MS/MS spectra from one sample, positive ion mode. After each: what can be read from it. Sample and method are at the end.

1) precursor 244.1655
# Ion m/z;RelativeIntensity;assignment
244.164;32;C11H22N3O3+ precursor
222.044;15;
197.129;15;C10H17N2O2+ loss of CH5NO
185.043;39;
147.113;28;C6H15N2O2+ loss of C5H7NO
130.087;18;C6H12NO2+
129.102;48;C6H13N2O+
116.071;9;C5H10NO2+
114.092;9;C6H12NO+
107.061;25;C6H7N2+
86.097;57;C5H12N+
84.081;92;C5H10N+
84.045;20;C4H6NO+
70.066;100;C4H8N+
Likely formula C11H21N3O3 ([M+H]+, ion C11H22N3O3+). Class: Carboxylic acids and derivatives. tR 29 s.
Candidates for C11H21N3O3 [M+H]+, with the chance of each: prolyllysine, NCCCCC(NC(=O)C1CCCN1)C(=O)O (27%) | Lysylproline, NCCCCC(N)C(=O)N1CCCC1C(=O)O (3%) | not listed (70%)

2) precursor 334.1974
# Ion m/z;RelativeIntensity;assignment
285.156;6;
272.162;10;
233.151;9;
221.092;100;C11H13N2O3+
203.102;57;
185.092;7;C8H13N2O3+
175.108;50;C7H15N2O3+
175.086;46;C10H11N2O+
157.098;26;C7H13N2O2+
130.087;80;C6H12NO2+
130.066;11;C9H8N+
112.076;22;C6H10NO+
86.096;55;C5H12N+
74.060;35;C3H8NO+
Likely formula C14H27N3O6 ([M+H]+, ion C14H28N3O6+). tR 59 s.

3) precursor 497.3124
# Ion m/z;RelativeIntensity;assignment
497.313;100;C28H41N4O4+ precursor
377.256;26;C20H33N4O3+
362.247;8;
303.170;15;C17H23N2O3+
204.102;27;C12H14NO2+
155.118;8;C8H15N2O+
147.044;34;C9H7O2+
129.139;50;C7H17N2+
112.112;56;C7H14N+
107.050;12;C7H7O+
100.076;10;C5H10NO+
98.097;10;C6H12N+
84.081;13;C5H10N+
72.081;9;C4H10N+
Likely formula C28H40N4O4 ([M+H]+, ion C28H41N4O4+). tR 131 s.
Candidates for C28H40N4O4 [M+H]+, with the chance of each: O=C1CC(c2ccc(O)cc2)NCCCNCCCCN(C(=O)CCc2ccc(O)cc2)CCCN1 (in silico) (20%) | not listed (80%)

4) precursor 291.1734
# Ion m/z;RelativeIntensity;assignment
291.175;12;C13H27N2O3S+ precursor
132.084;100;C6H14NS+
84.081;34;C5H10N+
Likely formula C13H26N2O3S ([M+H]+, ion C13H27N2O3S+). Class: Carboxylic acids and derivatives. tR 132 s.

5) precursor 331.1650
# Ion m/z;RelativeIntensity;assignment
331.164;19;C18H23N2O4+ precursor
299.139;14;C17H19N2O3+ loss of CH4O
296.128;14;C18H18NO3+ loss of H2O + NH3
282.113;17;C17H16NO3+ loss of CH7NO
281.129;7;C17H17N2O2+ loss of CH6O2
255.121;9;
254.117;100;C16H16NO2+ loss of C2H7NO2
240.101;5;
239.118;27;C15H15N2O+ loss of C3H8O3
224.108;9;C15H14NO+
137.079;7;
136.076;12;C8H10NO+
86.097;7;C5H12N+
72.081;8;C4H10N+
Likely formula C18H22N2O4 ([M+H]+, ion C18H23N2O4+). tR 143 s.

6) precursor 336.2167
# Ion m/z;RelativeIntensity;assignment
336.217;100;C19H30NO4+ precursor
244.155;22;C12H22NO4+ loss of C7H8
91.054;64;C7H7+
70.066;3;C4H8N+
58.066;12;C3H8N+
Tentative composition C19H30NO4+. tR 147 s.

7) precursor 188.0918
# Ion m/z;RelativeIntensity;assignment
188.092;40;C8H14NO4+ precursor
146.060;8;
145.101;6;
129.055;13;C6H9O3+ loss of C2H5NO
128.071;100;C6H10NO2+ loss of C2H4O2
111.044;37;C6H7O2+ loss of C2H7NO2
110.060;31;C6H8NO+ loss of C2H6O3
100.076;7;C5H10NO+ loss of C3H4O3
88.022;53;
86.097;13;C5H12N+
83.086;9;C6H11+
83.050;10;C5H7O+
70.065;10;C4H8N+
69.034;63;C4H5O+
The ion is C8H14NO4+. tR 164 s.

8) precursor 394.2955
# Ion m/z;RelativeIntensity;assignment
394.296;100;C23H40NO4+ precursor
302.233;28;C16H32NO4+ loss of C7H8
221.217;4;
136.076;6;C8H10NO+
129.103;4;
120.081;5;C8H10N+
91.054;57;C7H7+
86.097;38;C5H12N+
84.081;4;C5H10N+
72.081;6;C4H10N+
70.065;6;C4H8N+
58.066;21;C3H8N+
Tentative composition C23H40NO4+. tR 169 s.

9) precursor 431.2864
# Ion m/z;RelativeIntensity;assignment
353.001;4;
306.214;5;
255.892;5;
245.187;20;C12H25N2O3+
187.108;25;C8H15N2O3+
159.114;27;C7H15N2O2+
143.119;5;C7H15N2O+
132.102;6;C6H14NO2+
91.912;4;
89.060;5;C4H9O2+
87.100;4;
86.097;100;C5H12N+
72.081;10;C4H10N+
70.066;19;C4H8N+
Likely formula C20H38N4O6 ([M+H]+, ion C20H39N4O6+). Class: Carboxylic acids and derivatives. tR 176 s.

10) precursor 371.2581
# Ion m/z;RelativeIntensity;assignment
371.258;83;C24H35O3+ precursor
353.247;100;C24H33O2+ loss of H2O
335.237;29;C24H31O+ loss of 2 H2O
252.186;8;
241.098;7;
157.101;10;C12H13+
145.101;11;C11H13+
131.086;7;C10H11+
121.102;8;C9H13+
119.086;9;C9H11+
107.085;8;C8H11+
105.070;8;C8H9+
95.085;13;C7H11+
81.070;7;C6H9+
Level 3: related to the [M+H-H2O]+ ion of 12-Ketolithocholic acid, CC(CCC(=O)O)C1CCC2C3CCC4CC(O)CCC4(C)C3CC(=O)C12C, with -H2 (-2.0157 Da). Ion formula C24H35O3+. The formula is firmer than the structure. tR 199 s.

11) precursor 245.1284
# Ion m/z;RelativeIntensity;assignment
245.129;100;C14H17N2O2+ precursor
162.100;4;
161.096;70;C11H13O+ loss of C3H4N2O
133.065;3;C9H9O+
113.071;4;C5H9N2O+
85.040;34;C3H5N2O+
The ion is C14H17N2O2+. tR 201 s.

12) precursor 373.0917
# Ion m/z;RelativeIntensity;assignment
373.093;66;C19H17O8+ precursor
343.082;100;C18H15O7+ loss of CH2O
219.029;13;C11H7O5+
209.045;56;C10H9O5+
207.029;95;C10H7O5+
179.035;9;
161.023;32;C9H5O3+
149.060;11;C9H9O2+
148.052;81;C9H8O2+•
147.044;15;C9H7O2+
137.060;34;C8H9O2+
135.045;10;C8H7O2+
126.091;11;
123.044;9;C7H7O2+
Likely formula C19H16O8 ([M+H]+, ion C19H17O8+). Class: Coumarinolignans. tR 203 s.
Candidates for C19H16O8 [M+H]+, with the chance of each: COc1c2c(cc3ccc(=O)oc13)OC(c1ccc(O)c(O)c1)C(CO)O2 (14%) | COc1cc2ccc(=O)oc2c2c1OC(c1ccc(O)c(O)c1)C(CO)O2 (in silico) (5%) | COc1cc2ccc(=O)oc2c2c1OC(CO)C(c1ccc(O)c(O)c1)O2 (in silico) (3%) | not listed (78%)

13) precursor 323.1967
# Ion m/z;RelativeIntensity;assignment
180.102;20;C10H14NO2+
168.102;100;C9H14NO2+
166.086;12;C9H12NO2+
156.103;12;C8H14NO2+
108.081;80;C7H10N+
Tentative composition C17H27N2O4+. tR 205 s.

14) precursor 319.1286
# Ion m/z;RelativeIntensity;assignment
302.102;15;C16H16NO5+ loss of NH3
301.153;11;
284.091;6;C16H14NO4+ loss of H2O + NH3
273.160;24;
256.097;30;C15H14NO3+ loss of CH5NO2
231.148;4;
228.103;5;C14H14NO2+ loss of C2H5NO3
214.087;7;C13H12NO2+
194.081;58;C10H12NO3+
188.071;11;C11H10NO2+
176.070;5;C10H10NO2+
167.090;5;
166.086;96;C9H12NO2+
148.076;100;C9H10NO+
Tentative composition C16H19N2O5+. tR 209 s.

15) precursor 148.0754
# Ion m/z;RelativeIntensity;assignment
148.076;100;C9H10NO+ precursor
130.967;4;
125.962;7;
124.015;8;
120.081;8;C8H10N+ loss of CO
119.085;31;
107.086;6;
106.065;31;C7H8N+ loss of C2H2O
105.070;33;C8H9+ loss of HNCO
93.070;20;C7H9+ loss of C2HNO
91.055;20;C7H7+ loss of C2H3NO
88.953;16;
84.081;7;
81.070;6;C6H9+ loss of C3HNO
The ion is C9H10NO+. tR 217 s.
Candidates for C9H9NO [M+H]+, with the chance of each: O=C1CCc2ccccc2N1 (18%) | 2,3-dihydro-1H-quinolin-4-one, O=C1CCNc2ccccc21 (7%) | Indole-3-carbinol, OCc1c[nH]c2ccccc12 (4%) | not listed (71%)

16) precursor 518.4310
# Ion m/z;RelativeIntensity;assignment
518.431;100;C31H56N3O3+ precursor
501.405;30;C31H53N2O3+ loss of NH3
447.358;6;C27H47N2O3+ loss of C4H9N
431.336;5;
430.332;48;C27H44NO3+ loss of C4H12N2
408.188;4;
205.223;3;
176.123;4;
127.840;3;
112.076;18;C6H10NO+
81.026;4;
72.081;45;C4H10N+
69.997;4;
58.066;3;C3H8N+
The ion is C31H56N3O3+. Class: Steroids and steroid derivatives. tR 221 s.

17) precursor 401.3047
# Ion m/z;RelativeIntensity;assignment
401.307;100;C26H41O3+ precursor
383.296;71;C26H39O2+ loss of H2O
365.287;16;
199.148;19;C15H19+
159.117;27;C12H15+
157.101;14;C12H13+
147.117;17;C11H15+
145.101;19;C11H13+
133.102;19;C10H13+
129.091;20;C7H13O2+
109.101;17;C8H13+
107.086;26;C8H11+
95.086;30;C7H11+
93.070;18;C7H9+
Level 3: related to the [M+H-2H2O]+ ion of Muricholic acid, CC(CCC(=O)O)C1CCC2C3C(O)C(O)C4CC(O)CCC4(C)C3CCC12C, with +C2H4 (+28.0313 Da). Ion formula C26H41O3+. The formula is firmer than the structure. tR 230 s.

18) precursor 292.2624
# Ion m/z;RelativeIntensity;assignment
292.263;100;C19H34NO+ precursor
200.201;28;C12H26NO+ loss of C7H8
168.102;6;
151.112;6;C10H15O+
91.054;57;C7H7+
58.066;16;C3H8N+
Likely formula C19H34NO ([M]+, ion C19H34NO+). Class: Benzene and substituted derivatives. tR 231 s.
Candidates for C19H34NO [M]+, with the chance of each: C[N+](C)(CCCCCCCCCCO)Cc1ccccc1 (in silico) (22%) | not listed (78%)

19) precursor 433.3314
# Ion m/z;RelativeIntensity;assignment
415.321;94;C27H43O3+ loss of H2O
397.311;100;C27H41O2+ loss of 2 H2O
379.301;94;C27H39O+ loss of 3 H2O
253.195;40;
171.117;29;C13H15+
159.117;44;C12H15+
157.102;28;C12H13+
145.102;37;C11H13+
121.102;27;C9H13+
119.086;31;C9H11+
109.101;63;C8H13+
107.086;44;C8H11+
95.086;35;C7H11+
81.070;43;C6H9+
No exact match. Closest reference: 2alpha,3beta,12alpha,21,24(R),25-Hexahydroxylanost-8-ene, CC(C)(O)C(O)CCC(CO)C1CCC2(C)C3=C(CC(O)C12C)C1(C)CC(O)C(O)C(C)(C)C1CC3 ([M+H-H2O]+ 491.3731), shifted by -58.0419 (-C3H6O). Ion formula C27H45O4+. Treat the relationship as a lead only. tR 240 s.

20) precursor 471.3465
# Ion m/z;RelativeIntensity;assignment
453.336;66;C30H45O3+ loss of H2O
435.326;91;C30H43O2+ loss of 2 H2O
417.315;56;C30H41O+ loss of 3 H2O
311.237;91;C22H31O+
309.223;33;C22H29O+
302.159;73;
301.153;57;
293.228;100;C22H29+
159.117;69;C12H15+
123.117;56;C9H15+
121.102;33;C9H13+
115.076;52;C6H11O2+
109.102;57;C8H13+
71.050;34;C4H7O+
The ion is C30H47O4+. tR 254 s.

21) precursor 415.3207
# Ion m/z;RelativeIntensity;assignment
415.321;100;C27H43O3+ precursor
397.311;45;C27H41O2+ loss of H2O
379.300;25;C27H39O+ loss of 2 H2O
253.195;19;C19H25+
171.117;9;C13H15+
159.117;14;C12H15+
157.101;8;C12H13+
147.117;9;C11H15+
145.101;16;C11H13+
109.101;26;C8H13+
107.086;13;C8H11+
95.086;14;C7H11+
81.070;18;
67.055;11;
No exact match. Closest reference: 5beta-Bufol, CC(CCCC(C)(O)CO)C1CCC2C3C(O)CC4CC(O)CCC4(C)C3CC(O)C12C ([M+H-2H2O]+ 417.3363), shifted by -2.0157 (-H2). That gives C27H43O3+. The scaffold is a hypothesis. tR 269 s.

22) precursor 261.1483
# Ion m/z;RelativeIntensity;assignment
261.149;29;C16H21O3+ precursor
243.138;17;C16H19O2+ loss of H2O
225.128;5;
215.143;8;C15H19O+ loss of CH2O2
148.084;5;
147.081;100;C10H11O+
135.080;8;
123.080;4;C8H11O+
121.065;5;
119.086;11;C9H11+
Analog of 5-Methylmellein (Cc1ccc(O)c2c1CC(C)OC2=O); mass difference +68.0626, +C5H8. Ion C16H21O3+, neutral C16H20O3. The scaffold is a hypothesis. tR 273 s.

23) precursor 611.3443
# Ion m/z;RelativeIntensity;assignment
486.260;16;C26H36N3O6+
468.253;9;C31H34NO3+
361.174;14;C14H25N4O7+
344.170;8;
343.165;56;C19H23N2O4+
301.154;11;C17H21N2O3+
301.105;9;
238.046;8;C9H8N3O5+
180.102;100;C10H14NO2+
126.092;10;C7H12NO+
93.918;7;
87.896;7;
83.086;7;C6H11+
Likely formula C33H46N4O7 ([M+H]+, ion C33H47N4O7+). Class: Tetrapyrroles and derivatives. tR 279 s.

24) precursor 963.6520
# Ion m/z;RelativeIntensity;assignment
482.326;9;C30H44NO4+
481.318;4;
480.314;4;C27H46NO4S+
464.320;36;C27H46NO3S+
446.309;12;C27H44NO2S+
92.053;27;C3H10NS+
75.027;100;C3H7S+
The ion is C54H95N2O8S2+. Class: Steroids and steroid derivatives. This ion alone may not settle the call. tR 293 s.

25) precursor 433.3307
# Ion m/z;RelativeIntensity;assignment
433.332;53;C27H45O4+ precursor
416.325;21;
415.321;100;C27H43O3+ loss of H2O
397.310;21;C27H41O2+ loss of 2 H2O
175.112;41;C12H15O+
157.101;13;C12H13+
147.117;14;C11H15+
133.101;12;C10H13+
121.101;14;C9H13+
119.086;13;C9H11+
109.101;33;C8H13+
107.086;15;C8H11+
95.086;46;C7H11+
81.070;30;C6H9+
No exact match. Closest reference: 7-Oxocholesterol, CC(C)CCCC(C)C1CCC2C3C(=O)C=C4CC(O)CCC4(C)C3CCC12C ([M+H]+ 401.3414), shifted by +31.9898 (+O2). Formula C27H44O4, [M+H]+. Most simply two more oxygens, position undetermined. Treat the relationship as a lead only. tR 299 s.

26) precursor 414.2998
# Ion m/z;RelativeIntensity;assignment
414.301;100;C26H40NO3+ precursor
339.268;53;C24H35O+ loss of C2H5NO2
321.257;37;C24H33+ loss of C2H7NO3
215.180;37;C16H23+
201.164;47;C15H21+
175.148;35;C13H19+
161.133;36;C12H17+
158.081;41;C7H12NO3+
135.117;30;C10H15+
121.101;27;C9H13+
107.086;31;C8H11+
95.086;31;C7H11+
81.070;30;C6H9+
76.040;74;C2H6NO2+
The ion is C26H40NO3+. Class: Steroids and steroid derivatives. tR 302 s.

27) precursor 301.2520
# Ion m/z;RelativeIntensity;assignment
301.253;100;C21H33O+ precursor
283.241;89;C21H31+ loss of H2O
255.211;33;C19H27+ loss of C2H6O
187.148;36;C14H19+
173.133;37;C13H17+
159.117;36;C12H15+
147.117;44;C11H15+
135.117;38;C10H15+
133.101;36;C10H13+
121.101;37;C9H13+
109.101;50;C8H13+
107.086;32;C8H11+
95.086;32;C7H11+
81.070;33;C6H9+
Level 3: related to the [M+H-H2O]+ ion of 22R-hydroxycholesterol (LMST01010086), CC(C)CCC(O)C(C)C1CCC2C3CC=C4CC(O)CCC4(C)C3CCC12C, with -C6H12 (-84.0939 Da). Ion formula C21H33O+. Treat the relationship as a lead only. tR 305 s.

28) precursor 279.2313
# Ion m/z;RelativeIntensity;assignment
261.222;24;
145.102;9;
137.133;14;C10H17+
135.117;10;
133.101;9;
123.118;26;C9H15+
121.102;35;C9H13+
109.101;60;C8H13+
107.086;27;
95.086;83;C7H11+
93.070;15;C7H9+
81.070;100;C6H9+
69.070;14;C5H9+
67.055;74;C5H7+
Tentative: FA 18:3 (C18H30O2, [M+H]+). Compound class: fatty acid. tR 319 s.

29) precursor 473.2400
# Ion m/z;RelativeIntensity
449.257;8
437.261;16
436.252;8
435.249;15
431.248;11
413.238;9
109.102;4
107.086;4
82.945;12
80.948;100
No annotation. tR 323 s.

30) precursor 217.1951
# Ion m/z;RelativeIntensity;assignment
217.195;100;C16H25+ precursor
161.133;26;C12H17+ loss of C4H8
147.117;18;C11H15+ loss of C5H10
135.117;26;C10H15+ loss of C6H10
133.101;9;C10H13+ loss of C6H12
123.117;9;C9H15+ loss of C7H10
121.101;37;C9H13+ loss of C7H12
119.086;8;C9H11+ loss of C7H14
109.101;16;C8H13+
107.086;18;C8H11+
95.086;21;C7H11+
93.070;12;C7H9+
83.086;9;C6H11+
81.070;20;C6H9+
The ion is C16H25+. tR 405 s.

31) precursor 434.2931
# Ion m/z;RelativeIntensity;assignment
358.241;49;C19H36NO3S+ loss of C3H8O2
326.269;30;C19H36NO3+
313.273;20;
196.064;68;C6H14NO4S+
179.037;100;C6H11O4S+
178.053;23;C6H12NO3S+
160.043;30;C6H10NO2S+
132.048;11;C5H10NOS+
122.027;40;C3H8NO2S+
120.011;42;C3H6NO2S+
107.016;10;C3H7O2S+
95.086;8;C7H11+
89.006;12;C3H5OS+
57.034;7;C3H5O+
Likely formula C22H43NO5S ([M+H]+, ion C22H44NO5S+). Class: Carboxylic acids and derivatives. tR 406 s.
Candidates for C22H43NO5S [M+H]+, with the chance of each: CCCCCCCCCCCCCCCC(=O)NC(CSCC(O)CO)C(=O)O (50%) | CCCCCCCCCCCCCCCC(=O)NC(CSC(CO)CO)C(=O)O (9%) | not listed (41%)

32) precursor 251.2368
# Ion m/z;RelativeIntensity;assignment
251.237;88;C17H31O+ precursor
245.119;7;
169.159;95;C11H21O+ loss of C6H10
141.128;12;C9H17O+
109.101;62;C8H13+
107.086;13;C8H11+
97.101;10;C7H13+
95.086;100;C7H11+
81.070;59;C6H9+
71.086;13;C5H11+
69.070;35;C5H9+
67.055;28;C5H7+
57.070;26;C4H9+
57.034;43;C3H5O+
The ion is C17H31O+. Class: Organooxygen compounds. tR 412 s.

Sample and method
Source: Rattus norvegicus
MS platform: Q Exactive
Preparation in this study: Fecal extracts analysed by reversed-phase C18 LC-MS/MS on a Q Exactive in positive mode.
Treatment: control diet
Material: feces
Setting: normal light-dark cycle
Project: ONR Primary - Rat - fecal
Keywords: ONR, Stool, metabolomics, sleep, GNPS
Repository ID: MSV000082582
